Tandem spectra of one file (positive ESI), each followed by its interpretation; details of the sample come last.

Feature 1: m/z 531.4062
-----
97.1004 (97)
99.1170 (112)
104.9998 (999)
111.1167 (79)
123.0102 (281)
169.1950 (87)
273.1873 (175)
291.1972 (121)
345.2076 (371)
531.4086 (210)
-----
Level 2: C30H58O5S | [M+H]+ | CCCCCCCCCCCCOC(=O)CCSCCC(=O)OCCCCCCC(O)CCCCC Branching and double-bond position are not determined by this spectrum. Class: Carboxylic acids and derivatives. Observed at 484 s.
Peak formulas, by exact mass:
531.4086 = precursor
345.2076 = C18H33O4S+
291.1972 = C15H31O3S+
273.1873 = C15H29O2S+
169.1950 = C12H25+
123.0102 = C3H7O3S+
111.1167 = C8H15+
104.9998 = C3H5O2S+
99.1170 = C7H15+
97.1004 = C7H13+

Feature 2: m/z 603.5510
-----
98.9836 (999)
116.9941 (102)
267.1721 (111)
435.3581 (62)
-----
Ion C36H76O4P+, likely [M+H]+ of C36H75O4P; structure open. Class: Organic phosphoric acids and derivatives. (p = 0.98). Observed at 516 s.
Ranked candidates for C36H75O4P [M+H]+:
0.45 tridodecyl phosphate, CCCCCCCCCCCCOP(=O)(OCCCCCCCCCCCC)OCCCCCCCCCCCC
0.06 tris(2-butyloctyl) phosphate, CCCCCCC(CCCC)COP(=O)(OCC(CCCC)CCCCCC)OCC(CCCC)CCCCCC
0.06 tris(10-methylundecyl) phosphate, CC(C)CCCCCCCCCOP(=O)(OCCCCCCCCCC(C)C)OCCCCCCCCCC(C)C
0.05 tris(2,6,8-trimethylnonyl) phosphate, CC(C)CC(C)CCCC(C)COP(=O)(OCC(C)CCCC(C)CC(C)C)OCC(C)CCCC(C)CC(C)C
0.38 something else
Peak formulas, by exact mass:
435.3581 = C24H52O4P+
267.1721 = C12H28O4P+
98.9836 = H4O4P+

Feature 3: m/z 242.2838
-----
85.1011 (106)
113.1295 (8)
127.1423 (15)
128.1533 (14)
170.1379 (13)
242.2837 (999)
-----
The ion is C16H36N+. Class: Organonitrogen compounds. (p = 1.00). Observed at 735 s.
Peak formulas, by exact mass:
242.2837 = precursor
85.1011 = C6H13+

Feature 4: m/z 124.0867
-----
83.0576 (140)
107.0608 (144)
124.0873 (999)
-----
The ion is C6H10N3+. (p = 1.00). Observed at 742 s.
Peak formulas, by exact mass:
124.0873 = precursor
107.0608 = C6H7N2+

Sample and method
Mass spectrometer: maXis
Sample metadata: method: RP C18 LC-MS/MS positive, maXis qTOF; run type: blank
Project: AMG 500 antibiotics 09222016
MassIVE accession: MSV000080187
